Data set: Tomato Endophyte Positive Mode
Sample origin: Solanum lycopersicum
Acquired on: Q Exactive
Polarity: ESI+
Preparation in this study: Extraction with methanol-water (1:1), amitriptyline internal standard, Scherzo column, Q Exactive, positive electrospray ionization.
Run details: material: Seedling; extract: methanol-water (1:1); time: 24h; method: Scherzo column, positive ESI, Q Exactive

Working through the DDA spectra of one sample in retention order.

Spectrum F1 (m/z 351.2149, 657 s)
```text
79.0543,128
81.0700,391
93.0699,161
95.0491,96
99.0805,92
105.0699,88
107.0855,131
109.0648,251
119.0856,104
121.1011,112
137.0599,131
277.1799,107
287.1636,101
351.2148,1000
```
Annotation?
The ion is C20H31O5+. Confidence 1.00.
Fragment ions: 351.2148 precursor; 287.1636 C18H23O3+ (loss of C2H8O2); 277.1799 C17H25O3+ (loss of C3H6O2); 137.0599 C8H9O2+; 121.1011 C9H13+; 119.0856 C9H11+; 109.0648 C7H9O+; 107.0855 C8H11+; 105.0699 C8H9+; 99.0805 C6H11O+; 95.0491 C6H7O+; 93.0699 C7H9+; 81.0700 C6H9+; 79.0543 C6H7+

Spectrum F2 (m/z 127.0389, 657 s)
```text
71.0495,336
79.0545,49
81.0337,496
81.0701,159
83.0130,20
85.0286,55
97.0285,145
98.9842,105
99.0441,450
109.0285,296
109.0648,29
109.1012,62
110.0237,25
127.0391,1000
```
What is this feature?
The ion is C6H7O3+. Confidence 1.00.
Fragment ions: 127.0391 precursor; 109.0285 C6H5O2+ (loss of H2O); 99.0441 C5H7O2+ (loss of CO); 97.0285 C5H5O2+ (loss of CH2O); 85.0286 C4H5O2+ (loss of C2H2O); 83.0130 C4H3O2+ (loss of C2H4O); 81.0337 C5H5O+ (loss of CH2O2); 71.0495 C4H7O+ (loss of C2O2)

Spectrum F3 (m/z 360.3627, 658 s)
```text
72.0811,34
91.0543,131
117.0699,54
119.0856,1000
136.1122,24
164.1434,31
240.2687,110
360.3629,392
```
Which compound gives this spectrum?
The ion is C25H46N+. Class: Benzene and substituted derivatives. Confidence 1.00.
Fragment ions: 360.3629 precursor; 240.2687 C16H34N+ (loss of C9H12); 119.0856 C9H11+; 117.0699 C9H9+; 91.0543 C7H7+

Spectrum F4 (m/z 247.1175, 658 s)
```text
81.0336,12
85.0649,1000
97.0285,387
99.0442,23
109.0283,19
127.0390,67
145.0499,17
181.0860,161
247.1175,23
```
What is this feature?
The ion is C11H19O6+. Confidence 0.99.
Fragment ions: 247.1175 precursor; 181.0860 C10H13O3+ (loss of CH6O3); 127.0390 C6H7O3+ (loss of C5H12O3); 97.0285 C5H5O2+ (loss of C6H14O4); 85.0649 C5H9O+ (loss of C6H10O5)

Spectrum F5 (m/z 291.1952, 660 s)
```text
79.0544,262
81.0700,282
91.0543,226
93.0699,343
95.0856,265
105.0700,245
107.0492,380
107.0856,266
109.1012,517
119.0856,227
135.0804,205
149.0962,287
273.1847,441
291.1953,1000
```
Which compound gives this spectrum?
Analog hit: 8-[3-oxo-2-[(E)-pent-2-enyl]cyclopenten-1-yl]octanoic acid | CCC=CCC1=C(CCCCCCCC(=O)O)CCC1=O | [M+H]+ | delta -2.0157 | -H2. Likely C18H26O3, observed as [M+H]+. Most simply two fewer hydrogens (one more ring or double bond), position undetermined. The link is tentative.
Fragment ions: 291.1953 precursor; 273.1847 C18H25O2+ (loss of H2O); 149.0962 C10H13O+ (loss of C8H14O2); 135.0804 C9H11O+ (loss of C9H16O2); 119.0856 C9H11+ (loss of C9H16O3); 109.1012 C8H13+ (loss of C10H14O3); 107.0856 C8H11+ (loss of C10H16O3); 107.0492 C7H7O+ (loss of C11H20O2); 105.0700 C8H9+ (loss of C10H18O3); 95.0856 C7H11+ (loss of C11H16O3); 93.0699 C7H9+ (loss of C11H18O3); 91.0543 C7H7+; 81.0700 C6H9+; 79.0544 C6H7+

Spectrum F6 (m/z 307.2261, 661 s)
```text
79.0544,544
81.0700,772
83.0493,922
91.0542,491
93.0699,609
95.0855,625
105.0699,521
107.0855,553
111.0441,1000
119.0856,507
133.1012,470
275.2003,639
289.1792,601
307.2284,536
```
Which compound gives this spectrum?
The ion is C19H31O3+. Confidence 1.00.
Fragment ions: 307.2284 precursor; 275.2003 C18H27O2+ (loss of CH4O); 133.1012 C10H13+ (loss of C9H18O3); 119.0856 C9H11+ (loss of C10H20O3); 111.0441 C6H7O2+ (loss of C13H24O); 107.0855 C8H11+; 105.0699 C8H9+; 95.0855 C7H11+; 93.0699 C7H9+; 91.0542 C7H7+; 83.0493 C5H7O+; 81.0700 C6H9+; 79.0544 C6H7+

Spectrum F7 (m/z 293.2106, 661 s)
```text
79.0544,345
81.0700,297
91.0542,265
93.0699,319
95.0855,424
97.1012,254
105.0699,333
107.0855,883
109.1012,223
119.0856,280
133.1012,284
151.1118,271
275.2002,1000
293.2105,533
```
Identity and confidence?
The ion is C18H29O3+. Class: Fatty Acyls. Confidence 1.00.
Fragment ions: 293.2105 precursor; 275.2002 C18H27O2+ (loss of H2O); 151.1118 C10H15O+ (loss of C8H14O2); 133.1012 C10H13+ (loss of C8H16O3); 119.0856 C9H11+ (loss of C9H18O3); 109.1012 C8H13+ (loss of C10H16O3); 107.0855 C8H11+ (loss of C10H18O3); 105.0699 C8H9+ (loss of C10H20O3); 97.1012 C7H13+ (loss of C11H16O3); 95.0855 C7H11+ (loss of C11H18O3); 93.0699 C7H9+; 91.0542 C7H7+; 81.0700 C6H9+; 79.0544 C6H7+

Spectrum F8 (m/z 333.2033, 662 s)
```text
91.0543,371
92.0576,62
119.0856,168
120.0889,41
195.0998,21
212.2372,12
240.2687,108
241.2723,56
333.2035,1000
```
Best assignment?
C18H30NaO4+; most likely C18H30O4 as [M+Na]+. No structure assigned. Confidence 0.96.
Fragment ions: 333.2035 precursor; 195.0998 C9H16NaO3+ (loss of C9H14O); 119.0856 C9H11+; 91.0543 C7H7+

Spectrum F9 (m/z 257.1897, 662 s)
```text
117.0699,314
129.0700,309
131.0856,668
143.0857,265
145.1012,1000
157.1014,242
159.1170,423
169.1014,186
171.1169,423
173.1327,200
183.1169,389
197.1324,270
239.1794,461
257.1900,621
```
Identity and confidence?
The ion is C18H25O+. Confidence 1.00.
Fragment ions: 257.1900 precursor; 239.1794 C18H23+ (loss of H2O); 197.1324 C15H17+ (loss of C3H8O); 183.1169 C14H15+ (loss of C4H10O); 173.1327 C13H17+ (loss of C5H8O); 171.1169 C13H15+ (loss of C5H10O); 169.1014 C13H13+ (loss of C5H12O); 159.1170 C12H15+ (loss of C6H10O); 157.1014 C12H13+ (loss of C6H12O); 145.1012 C11H13+ (loss of C7H12O); 143.0857 C11H11+ (loss of C7H14O); 131.0856 C10H11+ (loss of C8H14O); 129.0700 C10H9+ (loss of C8H16O); 117.0699 C9H9+ (loss of C9H16O)

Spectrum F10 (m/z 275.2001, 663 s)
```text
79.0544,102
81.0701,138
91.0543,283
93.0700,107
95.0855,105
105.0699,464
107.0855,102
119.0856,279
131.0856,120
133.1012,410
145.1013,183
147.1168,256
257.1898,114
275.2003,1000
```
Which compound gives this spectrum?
The ion is C18H27O2+. Class: Fatty Acyls. Confidence 1.00.
Fragment ions: 275.2003 precursor; 257.1898 C18H25O+ (loss of H2O); 147.1168 C11H15+ (loss of C7H12O2); 145.1013 C11H13+ (loss of C7H14O2); 133.1012 C10H13+ (loss of C8H14O2); 131.0856 C10H11+ (loss of C8H16O2); 119.0856 C9H11+ (loss of C9H16O2); 107.0855 C8H11+ (loss of C10H16O2); 105.0699 C8H9+ (loss of C10H18O2); 95.0855 C7H11+ (loss of C11H16O2); 93.0700 C7H9+ (loss of C11H18O2); 91.0543 C7H7+ (loss of C11H20O2); 81.0701 C6H9+ (loss of C12H18O2); 79.0544 C6H7+ (loss of C12H20O2)

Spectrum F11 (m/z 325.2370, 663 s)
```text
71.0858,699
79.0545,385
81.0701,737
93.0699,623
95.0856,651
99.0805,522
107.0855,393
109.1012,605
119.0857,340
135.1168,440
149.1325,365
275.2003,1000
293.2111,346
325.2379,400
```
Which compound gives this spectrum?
Level 3: related to FA 18:3;O, with +CH2O (+30.0106 Da). Ion C19H33O4+, neutral C19H32O4. The scaffold is a hypothesis.
Fragment ions: 325.2379 precursor; 149.1325 C11H17+ (loss of C8H16O4); 135.1168 C10H15+ (loss of C9H18O4); 119.0857 C9H11+; 109.1012 C8H13+; 107.0855 C8H11+; 99.0805 C6H11O+; 95.0856 C7H11+; 93.0699 C7H9+; 81.0701 C6H9+; 79.0545 C6H7+; 71.0858 C5H11+

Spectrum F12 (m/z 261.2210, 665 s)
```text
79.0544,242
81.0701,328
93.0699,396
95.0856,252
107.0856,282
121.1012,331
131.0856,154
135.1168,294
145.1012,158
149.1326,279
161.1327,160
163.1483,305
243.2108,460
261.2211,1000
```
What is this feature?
The ion is C18H29O+. Confidence 1.00.
Fragment ions: 261.2211 precursor; 243.2108 C18H27+ (loss of H2O); 163.1483 C12H19+ (loss of C6H10O); 161.1327 C12H17+ (loss of C6H12O); 149.1326 C11H17+ (loss of C7H12O); 145.1012 C11H13+ (loss of C7H16O); 135.1168 C10H15+ (loss of C8H14O); 131.0856 C10H11+ (loss of C8H18O); 121.1012 C9H13+ (loss of C9H16O); 107.0856 C8H11+ (loss of C10H18O); 95.0856 C7H11+ (loss of C11H18O); 93.0699 C7H9+ (loss of C11H20O); 81.0701 C6H9+ (loss of C12H20O); 79.0544 C6H7+ (loss of C12H22O)

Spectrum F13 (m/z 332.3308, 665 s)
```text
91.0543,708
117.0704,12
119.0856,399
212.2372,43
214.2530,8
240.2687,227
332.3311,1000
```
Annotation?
Best ion formula, uncertain: C23H42N+. Confidence 0.79.
Fragment ions: 332.3311 precursor; 240.2687 C16H34N+ (loss of C7H8); 212.2372 C14H30N+ (loss of C9H12); 119.0856 C9H11+; 91.0543 C7H7+

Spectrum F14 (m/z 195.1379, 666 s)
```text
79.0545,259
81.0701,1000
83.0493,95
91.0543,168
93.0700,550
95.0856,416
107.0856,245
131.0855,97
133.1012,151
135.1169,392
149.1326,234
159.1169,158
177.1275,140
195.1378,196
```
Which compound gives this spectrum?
The ion is C12H19O2+. Possibly formed in the source. Confidence 1.00.
Fragment ions: 195.1378 precursor; 177.1275 C12H17O+ (loss of H2O); 159.1169 C12H15+ (loss of 2 H2O); 149.1326 C11H17+ (loss of CH2O2); 135.1169 C10H15+ (loss of C2H4O2); 133.1012 C10H13+ (loss of C2H6O2); 131.0855 C10H11+ (loss of C2H8O2); 107.0856 C8H11+ (loss of C4H8O2); 95.0856 C7H11+ (loss of C5H8O2); 93.0700 C7H9+ (loss of C5H10O2); 91.0543 C7H7+ (loss of C5H12O2); 83.0493 C5H7O+ (loss of C7H12O); 81.0701 C6H9+ (loss of C6H10O2); 79.0545 C6H7+ (loss of C6H12O2)

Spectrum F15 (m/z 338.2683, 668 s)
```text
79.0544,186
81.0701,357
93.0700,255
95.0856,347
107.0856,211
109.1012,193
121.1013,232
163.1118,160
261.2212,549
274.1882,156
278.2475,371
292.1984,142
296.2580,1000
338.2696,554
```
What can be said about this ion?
The ion is C20H36NO3+. Confidence 0.99.
Fragment ions: 338.2696 precursor; 296.2580 C18H34NO2+ (loss of C2H2O); 278.2475 C18H32NO+ (loss of C2H4O2); 261.2212 C18H29O+ (loss of C2H7NO2); 163.1118 C11H15O+ (loss of C9H21NO2); 121.1013 C9H13+; 109.1012 C8H13+; 107.0856 C8H11+; 95.0856 C7H11+; 93.0700 C7H9+; 81.0701 C6H9+; 79.0544 C6H7+

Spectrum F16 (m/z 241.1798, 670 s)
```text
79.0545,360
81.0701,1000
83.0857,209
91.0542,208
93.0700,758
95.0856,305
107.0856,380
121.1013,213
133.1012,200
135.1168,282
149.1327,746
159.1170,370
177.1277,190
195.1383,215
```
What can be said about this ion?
The ion is C14H25O3+. Confidence 0.98.
Fragment ions: 195.1383 C12H19O2+ (loss of C2H6O); 177.1277 C12H17O+ (loss of C2H8O2); 159.1170 C12H15+ (loss of C2H10O3); 149.1327 C11H17+ (loss of C3H8O3); 135.1168 C10H15+ (loss of C4H10O3); 121.1013 C9H13+ (loss of C5H12O3); 107.0856 C8H11+ (loss of C6H14O3); 95.0856 C7H11+ (loss of C7H14O3); 93.0700 C7H9+ (loss of C7H16O3); 91.0542 C7H7+ (loss of C7H18O3); 83.0857 C6H11+ (loss of C8H14O3); 81.0701 C6H9+ (loss of C8H16O3); 79.0545 C6H7+ (loss of C8H18O3)

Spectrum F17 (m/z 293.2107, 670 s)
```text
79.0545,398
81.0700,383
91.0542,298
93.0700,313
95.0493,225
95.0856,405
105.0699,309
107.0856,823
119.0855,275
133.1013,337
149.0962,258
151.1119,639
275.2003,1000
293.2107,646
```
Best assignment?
The ion is C18H29O3+. Confidence 1.00.
Fragment ions: 293.2107 precursor; 275.2003 C18H27O2+ (loss of H2O); 151.1119 C10H15O+ (loss of C8H14O2); 149.0962 C10H13O+ (loss of C8H16O2); 133.1013 C10H13+ (loss of C8H16O3); 119.0855 C9H11+ (loss of C9H18O3); 107.0856 C8H11+ (loss of C10H18O3); 105.0699 C8H9+ (loss of C10H20O3); 95.0856 C7H11+ (loss of C11H18O3); 95.0493 C6H7O+ (loss of C12H22O2); 93.0700 C7H9+; 91.0542 C7H7+; 81.0700 C6H9+; 79.0545 C6H7+

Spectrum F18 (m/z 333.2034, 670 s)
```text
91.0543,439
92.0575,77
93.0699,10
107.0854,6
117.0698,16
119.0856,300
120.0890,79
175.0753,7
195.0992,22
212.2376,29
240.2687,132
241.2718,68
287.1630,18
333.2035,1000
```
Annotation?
C18H30NaO4+; most likely C18H30O4 as [M+Na]+. No structure assigned. Confidence 0.94.
Fragment ions: 333.2035 precursor; 287.1630 C16H24NaO3+ (loss of C2H6O); 195.0992 C9H16NaO3+ (loss of C9H14O); 119.0856 C9H11+; 91.0543 C7H7+

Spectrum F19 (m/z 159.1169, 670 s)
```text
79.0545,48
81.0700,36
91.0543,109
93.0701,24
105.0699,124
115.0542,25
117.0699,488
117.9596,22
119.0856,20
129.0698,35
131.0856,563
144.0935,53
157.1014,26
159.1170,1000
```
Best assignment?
The ion is C12H15+. Confidence 1.00.
Fragment ions: 159.1170 precursor; 131.0856 C10H11+ (loss of C2H4); 129.0698 C10H9+ (loss of C2H6); 117.0699 C9H9+ (loss of C3H6); 115.0542 C9H7+ (loss of C3H8); 105.0699 C8H9+ (loss of C4H6); 93.0701 C7H9+ (loss of C5H6); 91.0543 C7H7+ (loss of C5H8); 81.0700 C6H9+ (loss of C6H6); 79.0545 C6H7+ (loss of C6H8)

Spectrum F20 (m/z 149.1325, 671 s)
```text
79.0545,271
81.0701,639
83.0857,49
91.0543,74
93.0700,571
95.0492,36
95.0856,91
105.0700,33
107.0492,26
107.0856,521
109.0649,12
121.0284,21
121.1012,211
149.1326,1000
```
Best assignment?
The ion is C11H17+. Confidence 1.00.
Fragment ions: 149.1326 precursor; 121.1012 C9H13+ (loss of C2H4); 107.0856 C8H11+ (loss of C3H6); 105.0700 C8H9+ (loss of C3H8); 95.0856 C7H11+ (loss of C4H6); 93.0700 C7H9+ (loss of C4H8); 91.0543 C7H7+ (loss of C4H10); 83.0857 C6H11+ (loss of C5H6); 81.0701 C6H9+ (loss of C5H8); 79.0545 C6H7+ (loss of C5H10)

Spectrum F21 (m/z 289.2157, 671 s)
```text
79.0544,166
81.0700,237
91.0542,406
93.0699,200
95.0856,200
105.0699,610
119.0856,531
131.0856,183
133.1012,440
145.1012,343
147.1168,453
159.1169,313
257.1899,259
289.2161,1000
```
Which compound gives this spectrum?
The ion is C19H29O2+. Confidence 1.00.
Fragment ions: 289.2161 precursor; 257.1899 C18H25O+ (loss of CH4O); 159.1169 C12H15+ (loss of C7H14O2); 147.1168 C11H15+ (loss of C8H14O2); 145.1012 C11H13+ (loss of C8H16O2); 133.1012 C10H13+ (loss of C9H16O2); 131.0856 C10H11+ (loss of C9H18O2); 119.0856 C9H11+ (loss of C10H18O2); 105.0699 C8H9+ (loss of C11H20O2); 95.0856 C7H11+ (loss of C12H18O2); 93.0699 C7H9+ (loss of C12H20O2); 91.0542 C7H7+ (loss of C12H22O2); 81.0700 C6H9+; 79.0544 C6H7+

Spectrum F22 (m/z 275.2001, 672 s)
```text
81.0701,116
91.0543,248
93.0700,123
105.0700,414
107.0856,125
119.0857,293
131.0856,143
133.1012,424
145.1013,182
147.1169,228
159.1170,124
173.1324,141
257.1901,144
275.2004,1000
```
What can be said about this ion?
The ion is C18H27O2+. Confidence 1.00.
Fragment ions: 275.2004 precursor; 257.1901 C18H25O+ (loss of H2O); 173.1324 C13H17+ (loss of C5H10O2); 159.1170 C12H15+ (loss of C6H12O2); 147.1169 C11H15+ (loss of C7H12O2); 145.1013 C11H13+ (loss of C7H14O2); 133.1012 C10H13+ (loss of C8H14O2); 131.0856 C10H11+ (loss of C8H16O2); 119.0857 C9H11+ (loss of C9H16O2); 107.0856 C8H11+ (loss of C10H16O2); 105.0700 C8H9+ (loss of C10H18O2); 93.0700 C7H9+ (loss of C11H18O2); 91.0543 C7H7+ (loss of C11H20O2); 81.0701 C6H9+ (loss of C12H18O2)

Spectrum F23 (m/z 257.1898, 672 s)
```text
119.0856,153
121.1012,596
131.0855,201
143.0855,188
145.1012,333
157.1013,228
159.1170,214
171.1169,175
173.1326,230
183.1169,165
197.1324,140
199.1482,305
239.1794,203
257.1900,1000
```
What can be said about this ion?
The ion is C18H25O+. Confidence 1.00.
Fragment ions: 257.1900 precursor; 239.1794 C18H23+ (loss of H2O); 199.1482 C15H19+ (loss of C3H6O); 197.1324 C15H17+ (loss of C3H8O); 183.1169 C14H15+ (loss of C4H10O); 173.1326 C13H17+ (loss of C5H8O); 171.1169 C13H15+ (loss of C5H10O); 159.1170 C12H15+ (loss of C6H10O); 157.1013 C12H13+ (loss of C6H12O); 145.1012 C11H13+ (loss of C7H12O); 143.0855 C11H11+ (loss of C7H14O); 131.0855 C10H11+ (loss of C8H14O); 121.1012 C9H13+ (loss of C9H12O); 119.0856 C9H11+ (loss of C9H14O)

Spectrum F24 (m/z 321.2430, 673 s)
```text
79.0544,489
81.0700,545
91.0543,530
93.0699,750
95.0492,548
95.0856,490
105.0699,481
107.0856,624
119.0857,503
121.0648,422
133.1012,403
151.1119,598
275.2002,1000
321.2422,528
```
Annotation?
C20H33O3+; most likely C20H32O3 as [M+H]+. No structure assigned. Confidence 0.89.
Fragment ions: 321.2422 precursor; 275.2002 C18H27O2+ (loss of C2H6O); 151.1119 C10H15O+ (loss of C10H18O2); 133.1012 C10H13+ (loss of C10H20O3); 121.0648 C8H9O+; 119.0857 C9H11+; 107.0856 C8H11+; 105.0699 C8H9+; 95.0856 C7H11+; 95.0492 C6H7O+; 93.0699 C7H9+; 91.0543 C7H7+; 81.0700 C6H9+; 79.0544 C6H7+

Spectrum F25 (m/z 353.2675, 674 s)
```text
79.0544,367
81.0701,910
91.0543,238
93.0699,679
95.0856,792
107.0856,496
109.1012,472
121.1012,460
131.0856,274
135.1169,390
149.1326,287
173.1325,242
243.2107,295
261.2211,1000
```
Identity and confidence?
The ion is C21H37O4+. Confidence 1.00.
Fragment ions: 261.2211 C18H29O+ (loss of C3H8O3); 243.2107 C18H27+ (loss of C3H10O4); 173.1325 C13H17+ (loss of C8H20O4); 149.1326 C11H17+; 135.1169 C10H15+; 131.0856 C10H11+; 121.1012 C9H13+; 109.1012 C8H13+; 107.0856 C8H11+; 95.0856 C7H11+; 93.0699 C7H9+; 91.0543 C7H7+; 81.0701 C6H9+; 79.0544 C6H7+

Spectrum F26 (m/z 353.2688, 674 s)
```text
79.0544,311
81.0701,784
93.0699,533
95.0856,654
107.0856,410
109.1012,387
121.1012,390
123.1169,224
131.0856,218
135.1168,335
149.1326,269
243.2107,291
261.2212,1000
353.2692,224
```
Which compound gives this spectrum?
The ion is C21H37O4+. Class: Fatty Acyls. Confidence 1.00.
Fragment ions: 353.2692 precursor; 261.2212 C18H29O+ (loss of C3H8O3); 243.2107 C18H27+ (loss of C3H10O4); 149.1326 C11H17+; 135.1168 C10H15+; 131.0856 C10H11+; 123.1169 C9H15+; 121.1012 C9H13+; 109.1012 C8H13+; 107.0856 C8H11+; 95.0856 C7H11+; 93.0699 C7H9+; 81.0701 C6H9+; 79.0544 C6H7+

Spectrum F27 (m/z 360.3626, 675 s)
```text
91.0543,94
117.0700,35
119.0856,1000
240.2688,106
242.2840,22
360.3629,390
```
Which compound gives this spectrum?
The ion is C25H46N+. Confidence 1.00.
Fragment ions: 360.3629 precursor; 240.2688 C16H34N+ (loss of C9H12); 119.0856 C9H11+; 91.0543 C7H7+

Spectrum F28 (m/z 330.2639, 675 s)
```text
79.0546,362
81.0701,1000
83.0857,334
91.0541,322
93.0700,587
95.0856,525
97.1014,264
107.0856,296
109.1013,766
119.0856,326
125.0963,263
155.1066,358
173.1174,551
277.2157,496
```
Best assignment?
The ion is C18H36NO4+. Confidence 1.00.
Fragment ions: 277.2157 C18H29O2+ (loss of 2 H2O + NH3); 173.1174 C9H17O3+ (loss of C9H19NO); 155.1066 C9H15O2+ (loss of C9H21NO2); 125.0963 C8H13O+; 119.0856 C9H11+; 109.1013 C8H13+; 107.0856 C8H11+; 97.1014 C7H13+; 95.0856 C7H11+; 93.0700 C7H9+; 91.0541 C7H7+; 83.0857 C6H11+; 81.0701 C6H9+; 79.0546 C6H7+

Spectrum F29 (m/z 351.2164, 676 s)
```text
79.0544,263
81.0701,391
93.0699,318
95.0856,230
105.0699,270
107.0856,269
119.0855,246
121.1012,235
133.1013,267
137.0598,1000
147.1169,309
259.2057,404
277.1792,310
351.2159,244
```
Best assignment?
The ion is C20H31O5+. Confidence 0.98.
Fragment ions: 351.2159 precursor; 277.1792 C17H25O3+ (loss of C3H6O2); 259.2057 C18H27O+ (loss of C2H4O4); 147.1169 C11H15+; 137.0598 C8H9O2+; 133.1013 C10H13+; 121.1012 C9H13+; 119.0855 C9H11+; 107.0856 C8H11+; 105.0699 C8H9+; 95.0856 C7H11+; 93.0699 C7H9+; 81.0701 C6H9+; 79.0544 C6H7+

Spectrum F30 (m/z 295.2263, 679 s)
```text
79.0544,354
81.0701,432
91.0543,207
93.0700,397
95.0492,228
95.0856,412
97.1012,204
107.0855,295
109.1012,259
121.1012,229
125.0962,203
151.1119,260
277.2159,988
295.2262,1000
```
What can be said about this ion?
The ion is C18H31O3+. Confidence 1.00.
Fragment ions: 295.2262 precursor; 277.2159 C18H29O2+ (loss of H2O); 151.1119 C10H15O+ (loss of C8H16O2); 125.0962 C8H13O+ (loss of C10H18O2); 121.1012 C9H13+ (loss of C9H18O3); 109.1012 C8H13+ (loss of C10H18O3); 107.0855 C8H11+ (loss of C10H20O3); 97.1012 C7H13+ (loss of C11H18O3); 95.0856 C7H11+; 95.0492 C6H7O+; 93.0700 C7H9+; 91.0543 C7H7+; 81.0701 C6H9+; 79.0544 C6H7+

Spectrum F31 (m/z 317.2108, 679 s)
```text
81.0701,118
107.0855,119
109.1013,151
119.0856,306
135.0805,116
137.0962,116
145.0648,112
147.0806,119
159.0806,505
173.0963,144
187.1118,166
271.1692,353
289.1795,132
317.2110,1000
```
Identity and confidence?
The ion is C20H29O3+. Confidence 1.00.
Fragment ions: 317.2110 precursor; 289.1795 C18H25O3+ (loss of C2H4); 271.1692 C18H23O2+ (loss of C2H6O); 187.1118 C13H15O+ (loss of C7H14O2); 173.0963 C12H13O+ (loss of C8H16O2); 159.0806 C11H11O+ (loss of C9H18O2); 147.0806 C10H11O+ (loss of C10H18O2); 145.0648 C10H9O+ (loss of C10H20O2); 137.0962 C9H13O+ (loss of C11H16O2); 135.0805 C9H11O+ (loss of C11H18O2); 119.0856 C9H11+ (loss of C11H18O3); 109.1013 C8H13+; 107.0855 C8H11+; 81.0701 C6H9+

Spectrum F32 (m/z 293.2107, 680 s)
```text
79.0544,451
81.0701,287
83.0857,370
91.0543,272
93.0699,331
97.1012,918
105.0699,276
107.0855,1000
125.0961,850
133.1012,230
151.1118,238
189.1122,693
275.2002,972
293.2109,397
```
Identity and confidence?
The ion is C18H29O3+. Confidence 1.00.
Fragment ions: 293.2109 precursor; 275.2002 C18H27O2+ (loss of H2O); 151.1118 C10H15O+ (loss of C8H14O2); 133.1012 C10H13+ (loss of C8H16O3); 125.0961 C8H13O+ (loss of C10H16O2); 107.0855 C8H11+ (loss of C10H18O3); 105.0699 C8H9+ (loss of C10H20O3); 97.1012 C7H13+ (loss of C11H16O3); 93.0699 C7H9+; 91.0543 C7H7+; 83.0857 C6H11+; 81.0701 C6H9+; 79.0544 C6H7+

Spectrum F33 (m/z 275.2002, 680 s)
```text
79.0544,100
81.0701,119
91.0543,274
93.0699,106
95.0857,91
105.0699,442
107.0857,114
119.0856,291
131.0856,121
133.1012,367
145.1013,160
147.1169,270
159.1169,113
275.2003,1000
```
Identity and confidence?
The ion is C18H27O2+. Confidence 1.00.
Fragment ions: 275.2003 precursor; 159.1169 C12H15+ (loss of C6H12O2); 147.1169 C11H15+ (loss of C7H12O2); 145.1013 C11H13+ (loss of C7H14O2); 133.1012 C10H13+ (loss of C8H14O2); 131.0856 C10H11+ (loss of C8H16O2); 119.0856 C9H11+ (loss of C9H16O2); 107.0857 C8H11+ (loss of C10H16O2); 105.0699 C8H9+ (loss of C10H18O2); 95.0857 C7H11+ (loss of C11H16O2); 93.0699 C7H9+ (loss of C11H18O2); 91.0543 C7H7+ (loss of C11H20O2); 81.0701 C6H9+ (loss of C12H18O2); 79.0544 C6H7+ (loss of C12H20O2)
